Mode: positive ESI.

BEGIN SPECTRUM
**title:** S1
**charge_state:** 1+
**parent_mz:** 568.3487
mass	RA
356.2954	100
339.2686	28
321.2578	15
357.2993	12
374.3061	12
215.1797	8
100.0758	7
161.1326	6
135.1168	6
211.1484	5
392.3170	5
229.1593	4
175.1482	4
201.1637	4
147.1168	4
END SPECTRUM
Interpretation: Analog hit: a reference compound | CC(CCC(=O)O)C1CCC2C3CCC4CC(OC5OC(C(=O)O)C(O)C(O)C5O)CCC4(C)C3CC(O)C12C | [M+H]+ | delta -0.9840 | +HN -O. So [M+H]+ of C30H49NO9. Treat the relationship as a lead only. RT = 3.9 min.
Peak assignments: 135.1168 C10H15+; 147.1168 C11H15+; 161.1326 C12H17+; 175.1482 C13H19+; 201.1637 C15H21+; 211.1484 C16H19+; 215.1797 C16H23+; 229.1593 C16H21O+; 339.2686 C24H35O+; 356.2954 C24H38NO+

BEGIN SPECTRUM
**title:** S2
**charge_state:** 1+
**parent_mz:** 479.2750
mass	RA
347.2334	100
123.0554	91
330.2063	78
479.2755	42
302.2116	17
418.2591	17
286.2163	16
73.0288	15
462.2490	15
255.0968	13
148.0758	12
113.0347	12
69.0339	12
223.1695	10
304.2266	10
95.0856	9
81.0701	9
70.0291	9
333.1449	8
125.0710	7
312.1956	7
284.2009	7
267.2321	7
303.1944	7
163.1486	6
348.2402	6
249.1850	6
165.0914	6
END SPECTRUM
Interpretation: Composition C25H39N2O7+; not identified further. Estimated probability 0.92. RT = 3.9 min.
Peak assignments: 69.0339 C4H5O+; 70.0291 C3H4NO+; 73.0288 C3H5O2+; 81.0701 C6H9+; 95.0856 C7H11+; 113.0347 C4H5N2O2+; 123.0554 C6H7N2O+; 125.0710 C6H9N2O+; 148.0758 C9H10NO+; 163.1486 C12H19+; 165.0914 C10H13O2+; 223.1695 C14H23O2+; 249.1850 C16H25O2+; 255.0968 C11H15N2O5+; 267.2321 C17H31O2+; 284.2009 C19H26NO+; 286.2163 C19H28NO+; 302.2116 C19H28NO2+; 303.1944 C19H27O3+; 304.2266 C19H30NO2+; 312.1956 C20H26NO2+; 330.2063 C20H28NO3+; 333.1449 C17H21N2O5+; 347.2334 C20H31N2O3+; 418.2591 C24H36NO5+ (CH3NO2 lost); 462.2490 C25H36NO7+ (NH3 lost); 479.2755 C25H39N2O7+ precursor

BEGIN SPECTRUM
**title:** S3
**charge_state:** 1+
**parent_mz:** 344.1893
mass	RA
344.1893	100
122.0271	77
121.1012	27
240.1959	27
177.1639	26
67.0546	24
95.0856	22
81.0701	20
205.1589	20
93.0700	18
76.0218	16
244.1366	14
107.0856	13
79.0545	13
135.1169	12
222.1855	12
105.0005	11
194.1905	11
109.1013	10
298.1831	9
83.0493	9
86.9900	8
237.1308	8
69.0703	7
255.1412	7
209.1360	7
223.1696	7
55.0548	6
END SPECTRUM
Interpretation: Composition C17H30NO4S+; not identified further. Class: Carboxylic acids and derivatives. Estimated probability 0.93. RT = 3.9 min.
Peak assignments: 55.0548 C4H7+; 67.0546 C5H7+; 69.0703 C5H9+; 76.0218 C2H6NS+; 79.0545 C6H7+; 81.0701 C6H9+; 83.0493 C5H7O+; 86.9900 C3H3OS+; 93.0700 C7H9+; 95.0856 C7H11+; 105.0005 C3H5O2S+; 107.0856 C8H11+; 109.1013 C8H13+; 121.1012 C9H13+; 122.0271 C3H8NO2S+; 135.1169 C10H15+; 177.1639 C13H21+; 194.1905 C13H24N+; 205.1589 C14H21O+; 209.1360 C13H21S+; 222.1855 C14H24NO+; 223.1696 C14H23O2+; 237.1308 C14H21OS+; 240.1959 C14H26NO2+; 244.1366 C12H22NO2S+; 255.1412 C14H23O2S+ (C3H7NO2 lost); 298.1831 C16H28NO2S+ (CH2O2 lost); 344.1893 C17H30NO4S+ precursor

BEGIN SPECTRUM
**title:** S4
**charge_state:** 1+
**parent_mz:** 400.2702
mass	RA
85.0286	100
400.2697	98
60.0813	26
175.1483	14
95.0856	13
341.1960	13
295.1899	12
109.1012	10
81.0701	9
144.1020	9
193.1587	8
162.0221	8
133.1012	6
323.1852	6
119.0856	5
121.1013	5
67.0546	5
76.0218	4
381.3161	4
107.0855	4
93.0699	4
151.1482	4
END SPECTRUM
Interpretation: Lipid: CAR 14:2;O2 (C21H37NO6, [M+H]+). RT = 4.0 min.
Peak assignments: 60.0813 C3H10N+; 67.0546 C5H7+; 81.0701 C6H9+; 85.0286 C4H5O2+; 93.0699 C7H9+; 95.0856 C7H11+; 107.0855 C8H11+; 109.1012 C8H13+; 119.0856 C9H11+; 121.1013 C9H13+; 133.1012 C10H13+; 144.1020 C7H14NO2+; 151.1482 C11H19+; 175.1483 C13H19+; 193.1587 C13H21O+; 295.1899 C17H27O4+; 323.1852 C18H27O5+ (C3H11NO lost); 341.1960 C18H29O6+ (C3H9N lost); 400.2697 C21H38NO6+ precursor

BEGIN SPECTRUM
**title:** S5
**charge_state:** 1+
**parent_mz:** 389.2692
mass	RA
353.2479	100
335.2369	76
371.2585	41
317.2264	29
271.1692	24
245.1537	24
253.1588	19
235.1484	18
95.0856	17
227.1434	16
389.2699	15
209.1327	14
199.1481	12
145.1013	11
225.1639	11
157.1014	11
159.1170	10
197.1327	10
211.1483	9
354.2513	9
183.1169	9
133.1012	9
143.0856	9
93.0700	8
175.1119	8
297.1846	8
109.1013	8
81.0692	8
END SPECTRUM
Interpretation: Composition C24H37O4+; not identified further. Estimated probability 1.00. RT = 4.0 min.
Peak assignments: 81.0692 C6H9+; 93.0700 C7H9+; 95.0856 C7H11+; 109.1013 C8H13+; 133.1012 C10H13+; 143.0856 C11H11+; 145.1013 C11H13+; 157.1014 C12H13+; 159.1170 C12H15+; 175.1119 C12H15O+; 183.1169 C14H15+; 197.1327 C15H17+; 199.1481 C15H19+; 209.1327 C16H17+; 211.1483 C16H19+; 225.1639 C17H21+; 227.1434 C16H19O+; 245.1537 C16H21O2+; 271.1692 C18H23O2+; 317.2264 C24H29+ (H8O4 lost); 335.2369 C24H31O+ (3 H2O lost); 353.2479 C24H33O2+ (2 H2O lost); 371.2585 C24H35O3+ (H2O lost); 389.2699 C24H37O4+ precursor

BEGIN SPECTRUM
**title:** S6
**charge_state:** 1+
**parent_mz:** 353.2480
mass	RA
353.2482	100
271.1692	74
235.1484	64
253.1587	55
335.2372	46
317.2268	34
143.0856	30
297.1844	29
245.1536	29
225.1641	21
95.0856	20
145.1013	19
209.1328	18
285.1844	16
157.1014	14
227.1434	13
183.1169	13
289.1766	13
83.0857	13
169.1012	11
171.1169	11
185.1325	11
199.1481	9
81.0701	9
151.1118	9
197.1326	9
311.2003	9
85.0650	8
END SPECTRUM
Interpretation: Composition C24H33O2+; not identified further. Class: Steroids and steroid derivatives. Estimated probability 0.99. Co-elutes with S5, which gives this ion as a fragment: possibly formed in the source. RT = 4.0 min.
Peak assignments: 81.0701 C6H9+; 83.0857 C6H11+; 85.0650 C5H9O+; 95.0856 C7H11+; 143.0856 C11H11+; 145.1013 C11H13+; 151.1118 C10H15O+; 157.1014 C12H13+; 169.1012 C13H13+; 171.1169 C13H15+; 183.1169 C14H15+; 185.1325 C14H17+; 197.1326 C15H17+; 199.1481 C15H19+; 209.1328 C16H17+; 225.1641 C17H21+; 227.1434 C16H19O+; 235.1484 C18H19+; 245.1536 C16H21O2+; 253.1587 C18H21O+; 271.1692 C18H23O2+ (C6H10 lost); 285.1844 C19H25O2+ (C5H8 lost); 297.1844 C20H25O2+ (C4H8 lost); 311.2003 C21H27O2+ (C3H6 lost); 317.2268 C24H29+ (2 H2O lost); 335.2372 C24H31O+ (H2O lost); 353.2482 C24H33O2+ precursor

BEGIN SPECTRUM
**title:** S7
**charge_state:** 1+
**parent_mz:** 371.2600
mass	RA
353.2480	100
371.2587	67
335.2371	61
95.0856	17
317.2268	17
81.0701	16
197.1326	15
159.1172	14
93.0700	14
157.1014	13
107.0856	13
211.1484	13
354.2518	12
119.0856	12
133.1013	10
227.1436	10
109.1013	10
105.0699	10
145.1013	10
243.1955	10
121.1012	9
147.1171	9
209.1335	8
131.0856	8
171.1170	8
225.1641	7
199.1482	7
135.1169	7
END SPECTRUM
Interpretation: Composition C24H35O3+; not identified further. Estimated probability 1.00. Co-elutes with S5, which gives this ion as a fragment: possibly formed in the source. RT = 4.0 min.
Peak assignments: 81.0701 C6H9+; 93.0700 C7H9+; 95.0856 C7H11+; 105.0699 C8H9+; 107.0856 C8H11+; 109.1013 C8H13+; 119.0856 C9H11+; 121.1012 C9H13+; 131.0856 C10H11+; 133.1013 C10H13+; 135.1169 C10H15+; 145.1013 C11H13+; 147.1171 C11H15+; 157.1014 C12H13+; 159.1172 C12H15+; 171.1170 C13H15+; 197.1326 C15H17+; 199.1482 C15H19+; 209.1335 C16H17+; 211.1484 C16H19+; 225.1641 C17H21+; 227.1436 C16H19O+; 243.1955 C14H27O3+; 317.2268 C24H29+ (3 H2O lost); 335.2371 C24H31O+ (2 H2O lost); 353.2480 C24H33O2+ (H2O lost); 371.2587 C24H35O3+ precursor

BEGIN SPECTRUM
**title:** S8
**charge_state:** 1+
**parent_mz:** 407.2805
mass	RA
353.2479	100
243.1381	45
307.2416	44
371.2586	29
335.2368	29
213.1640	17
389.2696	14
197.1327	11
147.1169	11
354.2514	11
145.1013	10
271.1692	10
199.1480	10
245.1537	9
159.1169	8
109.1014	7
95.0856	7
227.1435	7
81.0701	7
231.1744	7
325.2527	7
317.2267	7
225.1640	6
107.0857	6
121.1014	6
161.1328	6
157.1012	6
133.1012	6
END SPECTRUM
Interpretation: [M+H]+ of 3-alpha-7-beta-12-keto (C24H38O5); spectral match. C1CC(O)CC2CC(O)C3C(CC(=O)C4(C)C(C(C)CCC(=O)O)CCC34)C12C Isomers are not excluded. RT = 4.0 min.
Peak assignments: 81.0701 C6H9+; 95.0856 C7H11+; 107.0857 C8H11+; 109.1014 C8H13+; 121.1014 C9H13+; 133.1012 C10H13+; 145.1013 C11H13+; 147.1169 C11H15+; 157.1012 C12H13+; 159.1169 C12H15+; 161.1328 C12H17+; 197.1327 C15H17+; 199.1480 C15H19+; 213.1640 C16H21+; 231.1744 C16H23O+; 245.1537 C16H21O2+; 307.2416 C23H31+; 317.2267 C24H29+ (H10O5 lost); 325.2527 C23H33O+ (CH6O4 lost); 335.2368 C24H31O+ (H8O4 lost); 353.2479 C24H33O2+ (3 H2O lost); 371.2586 C24H35O3+ (2 H2O lost); 389.2696 C24H37O4+ (H2O lost)

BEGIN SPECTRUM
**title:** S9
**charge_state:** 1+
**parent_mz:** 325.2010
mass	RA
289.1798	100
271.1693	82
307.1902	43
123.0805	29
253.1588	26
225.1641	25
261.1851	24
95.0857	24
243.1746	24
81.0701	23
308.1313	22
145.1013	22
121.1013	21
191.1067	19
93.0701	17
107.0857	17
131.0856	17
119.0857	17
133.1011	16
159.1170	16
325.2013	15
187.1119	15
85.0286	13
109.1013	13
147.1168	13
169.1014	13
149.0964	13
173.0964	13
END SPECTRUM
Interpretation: Composition C18H29O5+; not identified further. Estimated probability 0.99. RT = 4.0 min.
Peak assignments: 81.0701 C6H9+; 85.0286 C4H5O2+; 93.0701 C7H9+; 95.0857 C7H11+; 107.0857 C8H11+; 109.1013 C8H13+; 119.0857 C9H11+; 121.1013 C9H13+; 123.0805 C8H11O+; 131.0856 C10H11+; 133.1011 C10H13+; 145.1013 C11H13+; 147.1168 C11H15+; 149.0964 C10H13O+; 159.1170 C12H15+; 169.1014 C13H13+; 173.0964 C12H13O+; 191.1067 C12H15O2+; 225.1641 C17H21+; 243.1746 C17H23O+ (CH6O4 lost); 253.1588 C18H21O+ (H8O4 lost); 261.1851 C17H25O2+ (CH2O2 + H2O lost); 271.1693 C18H23O2+ (3 H2O lost); 289.1798 C18H25O3+ (2 H2O lost); 307.1902 C18H27O4+ (H2O lost); 325.2013 C18H29O5+ precursor

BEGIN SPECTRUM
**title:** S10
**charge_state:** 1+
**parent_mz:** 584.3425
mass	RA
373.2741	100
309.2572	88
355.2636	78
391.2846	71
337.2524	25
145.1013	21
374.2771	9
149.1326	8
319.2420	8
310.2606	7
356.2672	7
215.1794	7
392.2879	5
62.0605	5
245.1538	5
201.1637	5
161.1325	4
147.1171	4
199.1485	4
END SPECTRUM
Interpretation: C30H50NO10+; most likely C30H46O10 as [M+NH4]+. No structure assigned. Estimated probability 0.95. RT = 4.0 min.
Peak assignments: 145.1013 C11H13+; 147.1171 C11H15+; 149.1326 C11H17+; 161.1325 C12H17+; 199.1485 C15H19+; 201.1637 C15H21+; 215.1794 C16H23+; 245.1538 C16H21O2+; 309.2572 C23H33+; 319.2420 C24H31+; 355.2636 C24H35O2+; 373.2741 C24H37O3+; 391.2846 C24H39O4+

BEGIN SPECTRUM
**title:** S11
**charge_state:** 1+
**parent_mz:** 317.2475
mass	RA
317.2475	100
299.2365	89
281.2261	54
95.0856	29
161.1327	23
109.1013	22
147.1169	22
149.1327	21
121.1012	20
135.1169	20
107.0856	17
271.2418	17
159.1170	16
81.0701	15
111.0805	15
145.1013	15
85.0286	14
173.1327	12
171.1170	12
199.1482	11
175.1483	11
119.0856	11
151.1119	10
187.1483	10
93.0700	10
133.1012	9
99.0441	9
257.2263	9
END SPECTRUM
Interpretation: Composition C21H33O2+; not identified further. Estimated probability 1.00. RT = 4.0 min.
Peak assignments: 81.0701 C6H9+; 85.0286 C4H5O2+; 93.0700 C7H9+; 95.0856 C7H11+; 99.0441 C5H7O2+; 107.0856 C8H11+; 109.1013 C8H13+; 111.0805 C7H11O+; 119.0856 C9H11+; 121.1012 C9H13+; 133.1012 C10H13+; 135.1169 C10H15+; 145.1013 C11H13+; 147.1169 C11H15+; 149.1327 C11H17+; 151.1119 C10H15O+; 159.1170 C12H15+; 161.1327 C12H17+; 171.1170 C13H15+; 173.1327 C13H17+; 175.1483 C13H19+; 187.1483 C14H19+; 199.1482 C15H19+; 257.2263 C19H29+ (C2H4O2 lost); 271.2418 C20H31+ (CH2O2 lost); 281.2261 C21H29+ (2 H2O lost); 299.2365 C21H31O+ (H2O lost); 317.2475 C21H33O2+ precursor

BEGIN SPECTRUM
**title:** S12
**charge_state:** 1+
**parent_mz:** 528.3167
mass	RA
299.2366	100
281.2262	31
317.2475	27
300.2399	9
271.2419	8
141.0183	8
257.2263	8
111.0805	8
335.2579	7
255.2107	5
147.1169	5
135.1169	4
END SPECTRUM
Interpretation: C27H46NO9+; most likely C27H42O9 as [M+NH4]+. No structure assigned. Estimated probability 0.94. RT = 4.0 min.
Peak assignments: 111.0805 C7H11O+; 135.1169 C10H15+; 141.0183 C6H5O4+; 147.1169 C11H15+; 255.2107 C19H27+; 257.2263 C19H29+; 271.2419 C20H31+; 281.2262 C21H29+; 299.2366 C21H31O+; 317.2475 C21H33O2+; 335.2579 C21H35O3+

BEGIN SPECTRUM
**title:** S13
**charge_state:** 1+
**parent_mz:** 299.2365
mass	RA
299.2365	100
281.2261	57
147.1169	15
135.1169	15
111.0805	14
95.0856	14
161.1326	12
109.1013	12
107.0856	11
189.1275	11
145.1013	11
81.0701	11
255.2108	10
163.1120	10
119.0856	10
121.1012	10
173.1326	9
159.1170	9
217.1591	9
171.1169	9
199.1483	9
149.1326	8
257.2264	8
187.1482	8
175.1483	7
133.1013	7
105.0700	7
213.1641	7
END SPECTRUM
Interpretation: Composition C21H31O+; not identified further. Estimated probability 1.00. RT = 4.0 min.
Peak assignments: 81.0701 C6H9+; 95.0856 C7H11+; 105.0700 C8H9+; 107.0856 C8H11+; 109.1013 C8H13+; 111.0805 C7H11O+; 119.0856 C9H11+; 121.1012 C9H13+; 133.1013 C10H13+; 135.1169 C10H15+; 145.1013 C11H13+; 147.1169 C11H15+; 149.1326 C11H17+; 159.1170 C12H15+; 161.1326 C12H17+; 163.1120 C11H15O+; 171.1169 C13H15+; 173.1326 C13H17+; 175.1483 C13H19+; 187.1482 C14H19+; 189.1275 C13H17O+; 199.1483 C15H19+; 213.1641 C16H21+ (C5H10O lost); 217.1591 C15H21O+ (C6H10 lost); 255.2108 C19H27+ (C2H4O lost); 257.2264 C19H29+ (C2H2O lost); 281.2261 C21H29+ (H2O lost); 299.2365 C21H31O+ precursor

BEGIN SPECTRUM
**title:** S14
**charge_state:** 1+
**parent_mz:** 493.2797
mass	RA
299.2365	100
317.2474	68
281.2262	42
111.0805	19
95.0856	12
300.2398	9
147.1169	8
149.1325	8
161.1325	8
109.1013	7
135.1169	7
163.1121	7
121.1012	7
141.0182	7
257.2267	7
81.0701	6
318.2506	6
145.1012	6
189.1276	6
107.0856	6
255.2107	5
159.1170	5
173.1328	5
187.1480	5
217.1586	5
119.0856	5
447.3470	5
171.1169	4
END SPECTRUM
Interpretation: C27H41O8+; most likely C27H40O8 as [M+H]+. No structure assigned. Class: Steroids and steroid derivatives. Estimated probability 0.70. RT = 4.1 min.
Peak assignments: 81.0701 C6H9+; 95.0856 C7H11+; 107.0856 C8H11+; 109.1013 C8H13+; 111.0805 C7H11O+; 119.0856 C9H11+; 121.1012 C9H13+; 135.1169 C10H15+; 141.0182 C6H5O4+; 145.1012 C11H13+; 147.1169 C11H15+; 149.1325 C11H17+; 159.1170 C12H15+; 161.1325 C12H17+; 163.1121 C11H15O+; 171.1169 C13H15+; 173.1328 C13H17+; 187.1480 C14H19+; 189.1276 C13H17O+; 217.1586 C15H21O+; 255.2107 C19H27+; 257.2267 C19H29+; 281.2262 C21H29+; 299.2365 C21H31O+; 317.2474 C21H33O2+

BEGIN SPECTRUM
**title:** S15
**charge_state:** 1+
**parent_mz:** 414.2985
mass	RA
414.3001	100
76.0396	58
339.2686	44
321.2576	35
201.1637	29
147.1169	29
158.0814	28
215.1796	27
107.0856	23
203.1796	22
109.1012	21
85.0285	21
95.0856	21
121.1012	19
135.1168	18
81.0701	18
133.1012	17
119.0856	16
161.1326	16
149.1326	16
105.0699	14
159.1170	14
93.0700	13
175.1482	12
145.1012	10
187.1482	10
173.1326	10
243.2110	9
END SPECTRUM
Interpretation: Composition C26H40NO3+; not identified further. Class: Steroids and steroid derivatives. Estimated probability 1.00. RT = 4.1 min.
Peak assignments: 76.0396 C2H6NO2+; 81.0701 C6H9+; 85.0285 C4H5O2+; 93.0700 C7H9+; 95.0856 C7H11+; 105.0699 C8H9+; 107.0856 C8H11+; 109.1012 C8H13+; 119.0856 C9H11+; 121.1012 C9H13+; 133.1012 C10H13+; 135.1168 C10H15+; 145.1012 C11H13+; 147.1169 C11H15+; 149.1326 C11H17+; 158.0814 C7H12NO3+; 159.1170 C12H15+; 161.1326 C12H17+; 173.1326 C13H17+; 175.1482 C13H19+; 187.1482 C14H19+; 201.1637 C15H21+; 203.1796 C15H23+; 215.1796 C16H23+; 243.2110 C18H27+; 321.2576 C24H33+ (C2H7NO3 lost); 339.2686 C24H35O+ (C2H5NO2 lost); 414.3001 C26H40NO3+ precursor

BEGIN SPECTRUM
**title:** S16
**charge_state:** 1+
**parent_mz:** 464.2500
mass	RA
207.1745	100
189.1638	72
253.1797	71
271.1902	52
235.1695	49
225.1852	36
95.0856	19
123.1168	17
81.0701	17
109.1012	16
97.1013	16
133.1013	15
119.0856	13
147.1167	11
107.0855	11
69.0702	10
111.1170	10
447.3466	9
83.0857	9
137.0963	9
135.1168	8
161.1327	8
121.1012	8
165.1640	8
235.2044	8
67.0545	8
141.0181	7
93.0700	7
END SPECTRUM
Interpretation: C21H38NO10+; most likely C21H34O10 as [M+NH4]+. No structure assigned. Estimated probability 0.95. RT = 4.1 min.
Peak assignments: 67.0545 C5H7+; 69.0702 C5H9+; 81.0701 C6H9+; 83.0857 C6H11+; 93.0700 C7H9+; 95.0856 C7H11+; 97.1013 C7H13+; 107.0855 C8H11+; 109.1012 C8H13+; 111.1170 C8H15+; 119.0856 C9H11+; 121.1012 C9H13+; 123.1168 C9H15+; 133.1013 C10H13+; 135.1168 C10H15+; 137.0963 C9H13O+; 141.0181 C6H5O4+; 147.1167 C11H15+; 161.1327 C12H17+; 165.1640 C12H21+; 189.1638 C14H21+; 207.1745 C14H23O+; 225.1852 C14H25O2+; 235.1695 C15H23O2+; 253.1797 C15H25O3+; 271.1902 C15H27O4+

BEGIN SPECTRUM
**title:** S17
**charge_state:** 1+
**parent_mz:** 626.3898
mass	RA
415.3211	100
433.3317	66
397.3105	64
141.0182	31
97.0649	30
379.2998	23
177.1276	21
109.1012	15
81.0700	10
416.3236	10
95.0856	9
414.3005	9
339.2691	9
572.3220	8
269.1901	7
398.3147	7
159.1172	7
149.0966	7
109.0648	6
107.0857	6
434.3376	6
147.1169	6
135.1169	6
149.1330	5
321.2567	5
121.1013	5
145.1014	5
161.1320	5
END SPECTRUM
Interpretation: C33H56NO10+; most likely C33H52O10 as [M+NH4]+. No structure assigned. Class: Steroids and steroid derivatives. Estimated probability 0.93. RT = 4.1 min.
Peak assignments: 81.0700 C6H9+; 95.0856 C7H11+; 97.0649 C6H9O+; 107.0857 C8H11+; 109.0648 C7H9O+; 109.1012 C8H13+; 121.1013 C9H13+; 135.1169 C10H15+; 141.0182 C6H5O4+; 145.1014 C11H13+; 147.1169 C11H15+; 149.0966 C10H13O+; 149.1330 C11H17+; 159.1172 C12H15+; 161.1320 C12H17+; 177.1276 C12H17O+; 269.1901 C19H25O+; 321.2567 C24H33+; 339.2691 C24H35O+; 397.3105 C27H41O2+; 414.3005 C26H40NO3+; 415.3211 C27H43O3+; 433.3317 C27H45O4+

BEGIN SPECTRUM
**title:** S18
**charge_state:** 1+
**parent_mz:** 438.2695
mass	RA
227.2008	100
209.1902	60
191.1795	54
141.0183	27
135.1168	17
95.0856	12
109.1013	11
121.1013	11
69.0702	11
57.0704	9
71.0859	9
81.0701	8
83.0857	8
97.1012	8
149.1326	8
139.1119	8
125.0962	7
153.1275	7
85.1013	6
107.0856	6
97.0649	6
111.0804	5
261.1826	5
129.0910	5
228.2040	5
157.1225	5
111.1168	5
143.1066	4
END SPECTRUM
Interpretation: C20H40NO9+; most likely C20H36O9 as [M+NH4]+. No structure assigned. Estimated probability 0.99. RT = 4.1 min.
Peak assignments: 57.0704 C4H9+; 69.0702 C5H9+; 71.0859 C5H11+; 81.0701 C6H9+; 83.0857 C6H11+; 85.1013 C6H13+; 95.0856 C7H11+; 97.0649 C6H9O+; 97.1012 C7H13+; 107.0856 C8H11+; 109.1013 C8H13+; 111.0804 C7H11O+; 111.1168 C8H15+; 121.1013 C9H13+; 125.0962 C8H13O+; 129.0910 C7H13O2+; 135.1168 C10H15+; 139.1119 C9H15O+; 141.0183 C6H5O4+; 143.1066 C8H15O2+; 149.1326 C11H17+; 153.1275 C10H17O+; 157.1225 C9H17O2+; 191.1795 C14H23+; 209.1902 C14H25O+; 227.2008 C14H27O2+

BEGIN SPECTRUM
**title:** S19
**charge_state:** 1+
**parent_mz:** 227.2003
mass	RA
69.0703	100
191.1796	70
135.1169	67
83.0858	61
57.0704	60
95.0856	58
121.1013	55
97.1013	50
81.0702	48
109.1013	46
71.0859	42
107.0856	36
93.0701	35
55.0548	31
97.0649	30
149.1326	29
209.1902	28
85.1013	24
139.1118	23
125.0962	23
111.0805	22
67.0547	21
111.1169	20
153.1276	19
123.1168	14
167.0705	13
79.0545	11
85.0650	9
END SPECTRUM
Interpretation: Composition C14H27O2+; not identified further. Estimated probability 1.00. RT = 4.1 min.
Peak assignments: 55.0548 C4H7+; 57.0704 C4H9+; 67.0547 C5H7+; 69.0703 C5H9+; 71.0859 C5H11+; 79.0545 C6H7+; 81.0702 C6H9+; 83.0858 C6H11+; 85.0650 C5H9O+; 85.1013 C6H13+; 93.0701 C7H9+; 95.0856 C7H11+; 97.0649 C6H9O+; 97.1013 C7H13+; 107.0856 C8H11+; 109.1013 C8H13+; 111.0805 C7H11O+; 111.1169 C8H15+; 121.1013 C9H13+; 123.1168 C9H15+; 125.0962 C8H13O+; 139.1118 C9H15O+ (C5H12O lost); 149.1326 C11H17+ (C3H10O2 lost); 153.1276 C10H17O+ (C4H10O lost); 191.1796 C14H23+ (2 H2O lost); 209.1902 C14H25O+ (H2O lost)

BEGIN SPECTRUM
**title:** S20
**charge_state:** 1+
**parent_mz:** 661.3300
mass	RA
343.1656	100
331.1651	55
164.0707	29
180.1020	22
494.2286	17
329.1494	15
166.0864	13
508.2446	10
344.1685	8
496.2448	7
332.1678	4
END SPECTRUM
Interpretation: Unknown. RT = 4.1 min

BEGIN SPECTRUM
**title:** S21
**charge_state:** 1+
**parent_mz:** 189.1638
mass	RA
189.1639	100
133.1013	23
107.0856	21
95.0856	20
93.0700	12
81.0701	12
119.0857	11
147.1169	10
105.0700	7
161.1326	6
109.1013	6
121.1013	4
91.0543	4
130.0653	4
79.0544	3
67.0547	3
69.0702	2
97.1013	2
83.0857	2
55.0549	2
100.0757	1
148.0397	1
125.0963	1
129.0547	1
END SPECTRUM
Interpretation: Composition C14H21+; not identified further. May be an in-source fragment. Estimated probability 1.00. RT = 4.1 min.
Peak assignments: 55.0549 C4H7+; 67.0547 C5H7+; 69.0702 C5H9+; 79.0544 C6H7+; 81.0701 C6H9+; 83.0857 C6H11+; 91.0543 C7H7+ (C7H14 lost); 93.0700 C7H9+ (C7H12 lost); 95.0856 C7H11+ (C7H10 lost); 97.1013 C7H13+ (C7H8 lost); 105.0700 C8H9+ (C6H12 lost); 107.0856 C8H11+ (C6H10 lost); 109.1013 C8H13+ (C6H8 lost); 119.0857 C9H11+ (C5H10 lost); 121.1013 C9H13+ (C5H8 lost); 133.1013 C10H13+ (C4H8 lost); 147.1169 C11H15+ (C3H6 lost); 161.1326 C12H17+ (C2H4 lost); 189.1639 C14H21+ precursor

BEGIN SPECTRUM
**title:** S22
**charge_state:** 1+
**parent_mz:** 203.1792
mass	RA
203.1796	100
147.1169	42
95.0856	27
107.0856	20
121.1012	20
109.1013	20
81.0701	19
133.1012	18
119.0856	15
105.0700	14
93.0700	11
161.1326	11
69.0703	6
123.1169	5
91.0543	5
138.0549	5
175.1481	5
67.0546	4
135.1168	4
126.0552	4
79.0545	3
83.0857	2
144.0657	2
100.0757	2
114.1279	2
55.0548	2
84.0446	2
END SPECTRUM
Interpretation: Composition C15H23+; not identified further. Estimated probability 1.00. RT = 4.1 min.
Peak assignments: 55.0548 C4H7+; 67.0546 C5H7+; 69.0703 C5H9+; 79.0545 C6H7+; 81.0701 C6H9+; 83.0857 C6H11+; 91.0543 C7H7+; 93.0700 C7H9+; 95.0856 C7H11+; 105.0700 C8H9+ (C7H14 lost); 107.0856 C8H11+ (C7H12 lost); 109.1013 C8H13+ (C7H10 lost); 119.0856 C9H11+ (C6H12 lost); 121.1012 C9H13+ (C6H10 lost); 123.1169 C9H15+ (C6H8 lost); 133.1012 C10H13+ (C5H10 lost); 135.1168 C10H15+ (C5H8 lost); 147.1169 C11H15+ (C4H8 lost); 161.1326 C12H17+ (C3H6 lost); 175.1481 C13H19+ (C2H4 lost); 203.1796 C15H23+ precursor

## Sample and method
Organism or sample type: Homo sapiens
MS platform: Q Exactive
Method: C18 positive ESI, Q Exactive
Extract: methanol
Material: urine
Clinical group: healthy
Dataset: Amerindians UrbanizationGradient
Accession: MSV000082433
